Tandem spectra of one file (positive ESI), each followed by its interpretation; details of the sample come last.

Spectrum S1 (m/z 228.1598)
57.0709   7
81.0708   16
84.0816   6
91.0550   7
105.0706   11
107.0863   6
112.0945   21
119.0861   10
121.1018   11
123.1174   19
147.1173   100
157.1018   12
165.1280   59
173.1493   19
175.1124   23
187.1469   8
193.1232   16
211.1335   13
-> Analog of FA 12:2;O2; mass difference -0.9840, +HN -O. Formula C12H21NO3, [M+H]+. The link is tentative. tR 836 s.
Assigned peaks: m/z 57.0709 C4H9+; m/z 81.0708 C6H9+; m/z 84.0816 C5H10N+; m/z 91.0550 C7H7+; m/z 105.0706 C8H9+; m/z 107.0863 C8H11+; m/z 119.0861 C9H11+; m/z 121.1018 C9H13+; m/z 123.1174 C9H15+; m/z 147.1173 C11H15+ (CH7NO3 lost); m/z 157.1018 C12H13+ (H9NO3 lost); m/z 165.1280 C11H17O+ (CH5NO2 lost); m/z 175.1124 C12H15O+ (2 H2O + NH3 lost); m/z 193.1232 C12H17O2+ (H2O + NH3 lost)

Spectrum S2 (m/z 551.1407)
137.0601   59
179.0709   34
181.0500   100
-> Composition C25H27O14+; not identified further. Estimated probability 0.97. tR 818 s.
Assigned peaks: m/z 137.0601 C8H9O2+; m/z 179.0709 C10H11O3+; m/z 181.0500 C9H9O4+

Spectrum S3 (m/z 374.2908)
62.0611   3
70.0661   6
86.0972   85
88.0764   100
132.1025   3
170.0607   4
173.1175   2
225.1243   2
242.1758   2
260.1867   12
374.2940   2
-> Tentative composition C20H40NO5+. This ion alone may not settle the call. Estimated probability 0.81. tR 813 s.
Assigned peaks: m/z 70.0661 C4H8N+; m/z 86.0972 C5H12N+; m/z 88.0764 C4H10NO+; m/z 260.1867 C13H26NO4+; m/z 374.2940 precursor

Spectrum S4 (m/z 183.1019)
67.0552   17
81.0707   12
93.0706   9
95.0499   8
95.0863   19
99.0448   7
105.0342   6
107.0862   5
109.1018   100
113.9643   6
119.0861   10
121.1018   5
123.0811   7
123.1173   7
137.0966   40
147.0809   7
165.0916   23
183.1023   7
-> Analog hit: 3-hydroxy-4-decenoic acid | CCCCCC=CC(O)CC(=O)O | [M+H-H2O]+ | delta +13.9793 | +O -H2. That gives C10H15O3+. The link is tentative. tR 872 s.
Assigned peaks: m/z 67.0552 C5H7+; m/z 81.0707 C6H9+; m/z 93.0706 C7H9+ (C3H6O3 lost); m/z 95.0499 C6H7O+ (C4H8O2 lost); m/z 95.0863 C7H11+ (C3H4O3 lost); m/z 99.0448 C5H7O2+ (C5H8O lost); m/z 105.0342 C7H5O+ (C3H10O2 lost); m/z 107.0862 C8H11+ (C2H4O3 lost); m/z 109.1018 C8H13+ (C2H2O3 lost); m/z 123.0811 C8H11O+ (C2H4O2 lost); m/z 137.0966 C9H13O+ (CH2O2 lost); m/z 147.0809 C10H11O+ (2 H2O lost); m/z 165.0916 C10H13O2+ (H2O lost); m/z 183.1023 precursor

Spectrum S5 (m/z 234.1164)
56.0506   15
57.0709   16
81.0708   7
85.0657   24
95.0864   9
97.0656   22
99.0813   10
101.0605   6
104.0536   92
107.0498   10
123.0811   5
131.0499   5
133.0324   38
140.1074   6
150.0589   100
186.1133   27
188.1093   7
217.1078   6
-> Likely formula C10H19NO3S ([M+H]+, ion C10H20NO3S+). Estimated probability 0.94. tR 891 s.
Assigned peaks: m/z 56.0506 C3H6N+; m/z 57.0709 C4H9+; m/z 81.0708 C6H9+; m/z 85.0657 C5H9O+; m/z 95.0864 C7H11+; m/z 97.0656 C6H9O+; m/z 99.0813 C6H11O+; m/z 101.0605 C5H9O2+; m/z 104.0536 C4H10NS+; m/z 107.0498 C7H7O+; m/z 123.0811 C8H11O+; m/z 133.0324 C5H9O2S+; m/z 140.1074 C8H14NO+ (C2H6O2S lost); m/z 150.0589 C5H12NO2S+ (C5H8O lost); m/z 186.1133 C9H16NO3+ (CH4S lost)

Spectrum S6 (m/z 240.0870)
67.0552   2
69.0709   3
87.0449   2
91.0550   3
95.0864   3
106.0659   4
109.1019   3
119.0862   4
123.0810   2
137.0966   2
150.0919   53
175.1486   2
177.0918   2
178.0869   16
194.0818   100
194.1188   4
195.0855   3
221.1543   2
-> Likely formula C11H13NO5 ([M+H]+, ion C11H14NO5+). Estimated probability 0.83. tR 843 s.
Assigned peaks: m/z 150.0919 C9H12NO+ (C2H2O4 lost); m/z 178.0869 C10H12NO2+ (CH2O3 lost); m/z 194.0818 C10H12NO3+ (CH2O2 lost)

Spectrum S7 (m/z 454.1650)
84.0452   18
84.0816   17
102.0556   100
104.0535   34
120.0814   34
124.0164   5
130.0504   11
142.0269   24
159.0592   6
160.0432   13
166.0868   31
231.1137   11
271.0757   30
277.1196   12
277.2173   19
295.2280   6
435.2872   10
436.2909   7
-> Likely formula C20H27N3O7S ([M+H]+, ion C20H28N3O7S+). Likely class: Polypeptides. Estimated probability 0.94. tR 841 s.
Possible structures for C20H27N3O7S [M+H]+ (probability): CSCCC(NC=O)C(=O)NC(CCC(=O)O)C(=O)NC(Cc1ccccc1)C(=O)O (in silico) 0.21; not listed 0.79
Assigned peaks: m/z 84.0452 C4H6NO+; m/z 84.0816 C5H10N+; m/z 102.0556 C4H8NO2+; m/z 104.0535 C4H10NS+; m/z 120.0814 C8H10N+; m/z 130.0504 C5H8NO3+; m/z 142.0269 C6H6O4+•; m/z 159.0592 C6H11N2OS+; m/z 160.0432 C6H10NO2S+; m/z 166.0868 C9H12NO2+; m/z 231.1137 C13H15N2O2+; m/z 277.1196 C14H17N2O4+

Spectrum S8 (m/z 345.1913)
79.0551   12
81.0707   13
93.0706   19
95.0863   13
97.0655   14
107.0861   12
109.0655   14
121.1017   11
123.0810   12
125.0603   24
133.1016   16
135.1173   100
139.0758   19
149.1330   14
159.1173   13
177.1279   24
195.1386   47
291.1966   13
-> Likely formula C17H28O7 ([M+H]+, ion C17H29O7+). Estimated probability 0.97. tR 866 s.
Possible structures for C17H28O7 [M+H]+ (probability): CCC=CCC1C(CC(=O)O)CCC1OC1OCC(O)C(O)C1O (in silico) 0.13; not listed 0.87
Assigned peaks: m/z 79.0551 C6H7+; m/z 81.0707 C6H9+; m/z 93.0706 C7H9+; m/z 95.0863 C7H11+; m/z 97.0655 C6H9O+; m/z 107.0861 C8H11+; m/z 109.0655 C7H9O+; m/z 121.1017 C9H13+; m/z 123.0810 C8H11O+; m/z 125.0603 C7H9O2+; m/z 133.1016 C10H13+; m/z 135.1173 C10H15+; m/z 139.0758 C8H11O2+; m/z 149.1330 C11H17+; m/z 159.1173 C12H15+; m/z 177.1279 C12H17O+; m/z 195.1386 C12H19O2+

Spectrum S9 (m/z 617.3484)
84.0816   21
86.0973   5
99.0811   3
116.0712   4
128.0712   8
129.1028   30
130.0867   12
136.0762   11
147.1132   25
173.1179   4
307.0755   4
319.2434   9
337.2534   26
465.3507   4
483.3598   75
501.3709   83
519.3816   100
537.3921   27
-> Likely formula C30H52N2O9S ([M+H]+, ion C30H53N2O9S+). Likely class: Steroids and steroid derivatives. Estimated probability 0.95. tR 875 s.
Possible structures for C30H52N2O9S [M+H]+ (probability): CC(CCC(=O)NC(CCCCN)C(=O)O)C1CCC2C3C(O)CC4CC(OS(=O)(=O)O)CCC4(C)C3CC(O)C12C (in silico) 0.11; not listed 0.89
Assigned peaks: m/z 84.0816 C5H10N+; m/z 86.0973 C5H12N+; m/z 128.0712 C6H10NO2+; m/z 129.1028 C6H13N2O+; m/z 130.0867 C6H12NO2+; m/z 136.0762 C8H10NO+; m/z 147.1132 C6H15N2O2+; m/z 173.1179 C9H17O3+; m/z 307.0755 C14H15N2O4S+; m/z 483.3598 C27H49NO6+•; m/z 519.3816 C30H51N2O5+ (H2O4S lost); m/z 537.3921 C30H53N2O6+ (SO3 lost)

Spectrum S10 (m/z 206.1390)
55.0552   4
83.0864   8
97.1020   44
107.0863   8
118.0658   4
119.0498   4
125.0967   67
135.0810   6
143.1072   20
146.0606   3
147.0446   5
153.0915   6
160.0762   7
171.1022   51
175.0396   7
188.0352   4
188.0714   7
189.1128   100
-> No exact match. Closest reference: Ambrosic acid, C=C(C(=O)O)C1CC2(C)C(=O)CCC23OC1CC3C ([M+NH4]+ 282.1700), shifted by -76.0313 (-C6H4). That gives C9H16O4 ([M+NH4]+). The formula is firmer than the structure. tR 838 s.
Assigned peaks: m/z 55.0552 C4H7+; m/z 83.0864 C6H11+; m/z 97.1020 C7H13+; m/z 107.0863 C8H11+ (CH9NO4 lost); m/z 125.0967 C8H13O+ (CH7NO3 lost); m/z 135.0810 C9H11O+ (H9NO3 lost); m/z 143.1072 C8H15O2+ (CH5NO2 lost); m/z 153.0915 C9H13O2+ (2 H2O + NH3 lost); m/z 171.1022 C9H15O3+ (H2O + NH3 lost); m/z 189.1128 C9H17O4+ (NH3 lost)

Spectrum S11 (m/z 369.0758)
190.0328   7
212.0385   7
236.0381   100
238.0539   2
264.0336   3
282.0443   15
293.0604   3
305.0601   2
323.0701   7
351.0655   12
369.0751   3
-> Formula C15H16N2O7S ([M+H]+), rings plus double bonds: 9. No structure assigned. tR 831 s.
Assigned peaks: m/z 190.0328 C10H8NOS+; m/z 212.0385 C9H10NO3S+; m/z 236.0381 C11H10NO3S+; m/z 282.0443 C12H12NO5S+ (C3H5NO2 lost); m/z 323.0701 C14H15N2O5S+ (CH2O2 lost); m/z 351.0655 C15H15N2O6S+ (H2O lost); m/z 369.0751 precursor

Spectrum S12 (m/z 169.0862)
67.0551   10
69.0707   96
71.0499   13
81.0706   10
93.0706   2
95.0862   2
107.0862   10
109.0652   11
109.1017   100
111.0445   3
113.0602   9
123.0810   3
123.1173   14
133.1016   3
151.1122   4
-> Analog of FA 9:2; mass difference +13.9793, +O -H2. So [M+H]+ of C9H12O3. Treat the relationship as a lead only. tR 860 s.
Assigned peaks: m/z 67.0551 C5H7+; m/z 69.0707 C5H9+; m/z 71.0499 C4H7O+ (C5H6O2 lost); m/z 81.0706 C6H9+ (C3H4O3 lost); m/z 93.0706 C7H9+ (C2H4O3 lost); m/z 95.0862 C7H11+ (C2H2O3 lost); m/z 107.0862 C8H11+ (CH2O3 lost); m/z 109.0652 C7H9O+ (C2H4O2 lost); m/z 111.0445 C6H7O2+ (C3H6O lost); m/z 113.0602 C6H9O2+ (C3H4O lost); m/z 123.0810 C8H11O+ (CH2O2 lost)

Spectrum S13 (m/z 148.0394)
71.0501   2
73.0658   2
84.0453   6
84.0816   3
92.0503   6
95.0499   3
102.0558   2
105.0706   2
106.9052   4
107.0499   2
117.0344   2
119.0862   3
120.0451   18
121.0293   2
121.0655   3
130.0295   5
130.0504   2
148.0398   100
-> Composition C8H6NO2+; not identified further. Estimated probability 0.94. tR 810 s.
Assigned peaks: m/z 92.0503 C6H6N+ (C2O2 lost); m/z 120.0451 C7H6NO+ (CO lost); m/z 121.0293 C7H5O2+ (HCN lost); m/z 148.0398 precursor

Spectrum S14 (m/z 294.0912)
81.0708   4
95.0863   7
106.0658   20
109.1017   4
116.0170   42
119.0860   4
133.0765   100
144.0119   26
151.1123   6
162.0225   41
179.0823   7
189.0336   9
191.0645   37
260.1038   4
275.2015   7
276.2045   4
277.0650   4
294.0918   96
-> Level 4: C13H15N3O3S | [M+H]+. tR 873 s.
Assigned peaks: m/z 81.0708 C6H9+; m/z 95.0863 C7H11+; m/z 106.0658 C7H8N+; m/z 116.0170 C4H6NOS+; m/z 119.0860 C9H11+; m/z 133.0765 C8H9N2+; m/z 144.0119 C5H6NO2S+; m/z 151.1123 C10H15O+; m/z 162.0225 C5H8NO3S+; m/z 179.0823 C9H11N2O2+; m/z 189.0336 C6H9N2O3S+; m/z 191.0645 C10H11N2S+; m/z 277.0650 C13H13N2O3S+ (NH3 lost); m/z 294.0918 precursor

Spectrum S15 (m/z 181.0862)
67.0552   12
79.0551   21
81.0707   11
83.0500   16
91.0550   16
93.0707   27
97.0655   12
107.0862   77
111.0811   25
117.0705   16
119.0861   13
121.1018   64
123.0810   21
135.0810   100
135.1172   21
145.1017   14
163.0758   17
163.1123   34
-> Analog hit: 2-(hydroxymethyl)benzoic acid | O=C(O)c1ccccc1CO | [M+H]+ | delta +28.0313 | +C2H4. Formula C10H12O3, [M+H]+. Treat the relationship as a lead only. tR 874 s.
Assigned peaks: m/z 67.0552 C5H7+; m/z 79.0551 C6H7+; m/z 81.0707 C6H9+; m/z 83.0500 C5H7O+ (C5H6O2 lost); m/z 91.0550 C7H7+ (C3H6O3 lost); m/z 93.0707 C7H9+ (C3H4O3 lost); m/z 97.0655 C6H9O+ (C4H4O2 lost); m/z 107.0862 C8H11+ (C2H2O3 lost); m/z 111.0811 C7H11O+ (C3H2O2 lost); m/z 119.0861 C9H11+ (CH2O3 lost); m/z 123.0810 C8H11O+ (C2H2O2 lost); m/z 135.0810 C9H11O+ (CH2O2 lost); m/z 163.0758 C10H11O2+ (H2O lost)

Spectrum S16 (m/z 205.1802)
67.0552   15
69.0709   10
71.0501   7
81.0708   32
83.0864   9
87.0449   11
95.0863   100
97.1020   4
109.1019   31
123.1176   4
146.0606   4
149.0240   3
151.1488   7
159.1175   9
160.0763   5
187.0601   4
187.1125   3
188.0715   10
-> Likely formula C11H24O3 ([M+H]+, ion C11H25O3+). Likely class: Fatty Acyls. Estimated probability 0.98. tR 831 s.
Assigned peaks: m/z 67.0552 C5H7+; m/z 69.0709 C5H9+; m/z 71.0501 C4H7O+; m/z 81.0708 C6H9+; m/z 83.0864 C6H11+; m/z 87.0449 C4H7O2+; m/z 95.0863 C7H11+; m/z 109.1019 C8H13+ (C3H12O3 lost); m/z 151.1488 C11H19+ (3 H2O lost)

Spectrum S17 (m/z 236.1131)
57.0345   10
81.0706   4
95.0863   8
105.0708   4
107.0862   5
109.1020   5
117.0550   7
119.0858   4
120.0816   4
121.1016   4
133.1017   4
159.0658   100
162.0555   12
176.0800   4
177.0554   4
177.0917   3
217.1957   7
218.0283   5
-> Composition C9H18NO6+; not identified further. Estimated probability 0.98. tR 846 s.
Possible structures for C9H14O6 [M+NH4]+ (probability): triacetin, CC(=O)OCC(COC(C)=O)OC(C)=O 0.30; not listed 0.70
Assigned peaks: m/z 57.0345 C3H5O+; m/z 81.0706 C6H9+; m/z 95.0863 C7H11+; m/z 107.0862 C8H11+; m/z 109.1020 C8H13+; m/z 117.0550 C5H9O3+; m/z 159.0658 C7H11O4+ (C2H7NO2 lost)

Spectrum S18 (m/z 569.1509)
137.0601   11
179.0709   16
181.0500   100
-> Tentative composition C25H29O15+. Estimated probability 0.84. tR 818 s.
Assigned peaks: m/z 137.0601 C8H9O2+; m/z 179.0709 C10H11O3+; m/z 181.0500 C9H9O4+

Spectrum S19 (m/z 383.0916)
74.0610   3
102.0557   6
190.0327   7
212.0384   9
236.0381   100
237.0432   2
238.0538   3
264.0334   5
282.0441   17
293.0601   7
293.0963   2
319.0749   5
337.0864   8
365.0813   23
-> Likely formula C16H18N2O7S ([M+H]+, ion C16H19N2O7S+). Estimated probability 0.81. tR 868 s.
Assigned peaks: m/z 102.0557 C4H8NO2+; m/z 190.0327 C10H8NOS+; m/z 212.0384 C9H10NO3S+; m/z 236.0381 C11H10NO3S+; m/z 264.0334 C12H10NO4S+; m/z 282.0441 C12H12NO5S+; m/z 293.0601 C13H13N2O4S+ (C3H6O3 lost); m/z 337.0864 C15H17N2O5S+ (CH2O2 lost); m/z 365.0813 C16H17N2O6S+ (H2O lost)

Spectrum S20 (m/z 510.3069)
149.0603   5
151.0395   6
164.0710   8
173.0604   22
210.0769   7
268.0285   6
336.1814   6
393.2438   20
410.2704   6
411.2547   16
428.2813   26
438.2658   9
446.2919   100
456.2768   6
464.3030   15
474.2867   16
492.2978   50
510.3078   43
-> The ion is best explained as C27H44NO8+. tR 821 s.
Assigned peaks: m/z 149.0603 C9H9O2+; m/z 151.0395 C8H7O3+; m/z 164.0710 C9H10NO2+; m/z 173.0604 C11H9O2+; m/z 210.0769 C10H12NO4+; m/z 336.1814 C18H26NO5+; m/z 393.2438 C26H33O3+; m/z 410.2704 C26H36NO3+; m/z 411.2547 C26H35O4+ (CH9NO4 lost); m/z 428.2813 C26H38NO4+ (CH6O4 lost); m/z 438.2658 C27H36NO4+ (H8O4 lost); m/z 446.2919 C26H40NO5+ (CH2O2 + H2O lost); m/z 456.2768 C27H38NO5+ (3 H2O lost); m/z 464.3030 C26H42NO6+ (CH2O2 lost); m/z 474.2867 C27H40NO6+ (2 H2O lost); m/z 492.2978 C27H42NO7+ (H2O lost); m/z 510.3078 precursor

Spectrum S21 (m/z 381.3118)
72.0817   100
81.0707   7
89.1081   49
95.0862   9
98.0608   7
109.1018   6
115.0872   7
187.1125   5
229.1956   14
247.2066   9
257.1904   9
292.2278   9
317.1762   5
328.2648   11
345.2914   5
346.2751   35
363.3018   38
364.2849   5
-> Likely formula C22H40N2O3 ([M+H]+, ion C22H41N2O3+). Estimated probability 0.81. tR 830 s.
Possible structures for C22H40N2O3 [M+H]+ (probability): CCCCCC(O)C=CC1CCC(=O)C1CCCCC(=O)NCCCCN (in silico) 0.11; not listed 0.89
Assigned peaks: m/z 72.0817 C4H10N+; m/z 81.0707 C6H9+; m/z 89.1081 C4H13N2+; m/z 95.0862 C7H11+; m/z 98.0608 C5H8NO+; m/z 109.1018 C8H13+; m/z 115.0872 C5H11N2O+; m/z 187.1125 C13H15O+; m/z 247.2066 C17H27O+; m/z 292.2278 C18H30NO2+ (C4H11NO lost); m/z 328.2648 C22H34NO+ (2 H2O + NH3 lost); m/z 345.2914 C22H37N2O+ (2 H2O lost); m/z 346.2751 C22H36NO2+ (H2O + NH3 lost); m/z 363.3018 C22H39N2O2+ (H2O lost)

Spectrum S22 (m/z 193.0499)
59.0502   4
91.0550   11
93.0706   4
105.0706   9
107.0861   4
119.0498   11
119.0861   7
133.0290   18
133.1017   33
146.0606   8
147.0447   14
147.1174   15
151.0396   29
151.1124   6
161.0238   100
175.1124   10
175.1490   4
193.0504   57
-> Composition C10H9O4+; not identified further. Estimated probability 1.00. tR 808 s.
Possible structures for C10H10O5 [M+H-H2O]+ (probability): Hydroxyferulic acid, COc1cc(C=CC(=O)O)cc(O)c1O 0.26; not listed 0.74
Assigned peaks: m/z 91.0550 C7H7+; m/z 93.0706 C7H9+ (C3O4 lost); m/z 105.0706 C8H9+ (C2O4 lost); m/z 119.0498 C8H7O+ (C2H2O3 lost); m/z 133.0290 C8H5O2+ (C2H4O2 lost); m/z 147.0447 C9H7O2+ (CH2O2 lost); m/z 151.0396 C8H7O3+ (C2H2O lost); m/z 161.0238 C9H5O3+ (CH4O lost); m/z 193.0504 precursor

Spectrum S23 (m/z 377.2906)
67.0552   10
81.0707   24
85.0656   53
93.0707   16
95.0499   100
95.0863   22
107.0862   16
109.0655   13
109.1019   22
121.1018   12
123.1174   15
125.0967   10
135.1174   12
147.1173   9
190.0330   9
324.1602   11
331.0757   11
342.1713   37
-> Composition C20H41O6+; not identified further. This ion alone may not settle the call. Estimated probability 0.93. tR 812 s.
Assigned peaks: m/z 67.0552 C5H7+; m/z 81.0707 C6H9+; m/z 85.0656 C5H9O+; m/z 93.0707 C7H9+; m/z 95.0499 C6H7O+; m/z 95.0863 C7H11+; m/z 107.0862 C8H11+; m/z 109.0655 C7H9O+; m/z 109.1019 C8H13+; m/z 121.1018 C9H13+; m/z 123.1174 C9H15+; m/z 125.0967 C8H13O+; m/z 135.1174 C10H15+; m/z 147.1173 C11H15+

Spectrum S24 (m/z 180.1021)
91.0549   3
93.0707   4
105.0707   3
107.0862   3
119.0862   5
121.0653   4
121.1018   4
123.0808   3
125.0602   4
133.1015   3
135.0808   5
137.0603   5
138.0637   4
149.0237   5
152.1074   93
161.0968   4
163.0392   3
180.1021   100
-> [M+H]+ of C10H13NO2. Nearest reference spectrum fusaric acid, CCCCc1ccc(C(=O)O)nc1; the fit is partial, so an isomer is as likely. Belongs to Organoheterocyclic compounds / Pyridines and derivatives. tR 823 s.
Assigned peaks: m/z 91.0549 C7H7+ (C3H7NO2 lost); m/z 93.0707 C7H9+ (C3H5NO2 lost); m/z 107.0862 C8H11+ (C2H3NO2 lost); m/z 152.1074 C9H14NO+ (CO lost); m/z 180.1021 precursor

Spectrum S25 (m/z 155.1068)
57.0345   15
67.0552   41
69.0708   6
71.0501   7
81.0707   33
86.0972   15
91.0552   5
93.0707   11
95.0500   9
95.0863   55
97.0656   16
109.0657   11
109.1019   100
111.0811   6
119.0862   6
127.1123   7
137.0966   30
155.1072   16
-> FA 9:2, C9H14O2, [M+H]+ (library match). tR 888 s.
Assigned peaks: m/z 57.0345 C3H5O+ (C6H10O lost); m/z 67.0552 C5H7+ (C4H8O2 lost); m/z 69.0708 C5H9+ (C4H6O2 lost); m/z 71.0501 C4H7O+ (C5H8O lost); m/z 81.0707 C6H9+ (C3H6O2 lost); m/z 91.0552 C7H7+ (C2H8O2 lost); m/z 93.0707 C7H9+ (C2H6O2 lost); m/z 95.0500 C6H7O+ (C3H8O lost); m/z 95.0863 C7H11+ (C2H4O2 lost); m/z 97.0656 C6H9O+ (C3H6O lost); m/z 109.0657 C7H9O+ (C2H6O lost); m/z 109.1019 C8H13+ (CH2O2 lost); m/z 111.0811 C7H11O+ (C2H4O lost); m/z 119.0862 C9H11+ (2 H2O lost); m/z 137.0966 C9H13O+ (H2O lost); m/z 155.1072 precursor

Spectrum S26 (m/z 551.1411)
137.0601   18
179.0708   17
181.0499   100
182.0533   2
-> Composition C25H27O14+; not identified further. Estimated probability 0.97. tR 840 s.
Assigned peaks: m/z 137.0601 C8H9O2+; m/z 179.0708 C10H11O3+; m/z 181.0499 C9H9O4+

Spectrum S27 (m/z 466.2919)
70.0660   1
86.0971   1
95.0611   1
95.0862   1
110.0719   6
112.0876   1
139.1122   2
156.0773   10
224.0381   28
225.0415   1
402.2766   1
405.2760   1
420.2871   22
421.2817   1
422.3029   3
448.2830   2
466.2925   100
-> Best formula C24H39N3O6 as [M+H]+; not identified further. tR 807 s.
Assigned peaks: m/z 110.0719 C5H8N3+; m/z 112.0876 C5H10N3+; m/z 139.1122 C9H15O+; m/z 156.0773 C6H10N3O2+; m/z 420.2871 C23H38N3O4+ (CH2O2 lost); m/z 422.3029 C23H40N3O4+ (CO2 lost); m/z 448.2830 C24H38N3O5+ (H2O lost); m/z 466.2925 precursor

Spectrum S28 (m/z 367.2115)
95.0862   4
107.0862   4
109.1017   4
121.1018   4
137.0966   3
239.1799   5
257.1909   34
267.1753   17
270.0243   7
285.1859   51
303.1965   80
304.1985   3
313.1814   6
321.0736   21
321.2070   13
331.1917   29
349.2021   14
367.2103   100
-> No annotation. tR 848 s.

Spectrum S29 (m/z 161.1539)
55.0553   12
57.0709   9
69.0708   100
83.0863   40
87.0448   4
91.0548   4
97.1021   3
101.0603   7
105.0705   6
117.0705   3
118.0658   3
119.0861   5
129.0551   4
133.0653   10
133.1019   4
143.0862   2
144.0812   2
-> Likely formula C9H20O2 ([M+H]+, ion C9H21O2+). Estimated probability 0.98. tR 871 s.
Assigned peaks: m/z 55.0553 C4H7+; m/z 57.0709 C4H9+; m/z 69.0708 C5H9+ (C4H12O2 lost); m/z 83.0863 C6H11+ (C3H10O2 lost)

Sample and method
Source given for the study: C57BL/6
MS platform: Q-Exactive
Study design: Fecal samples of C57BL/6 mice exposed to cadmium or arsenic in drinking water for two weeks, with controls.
Method: nanoLC Q-Exactive positive DDA
Project: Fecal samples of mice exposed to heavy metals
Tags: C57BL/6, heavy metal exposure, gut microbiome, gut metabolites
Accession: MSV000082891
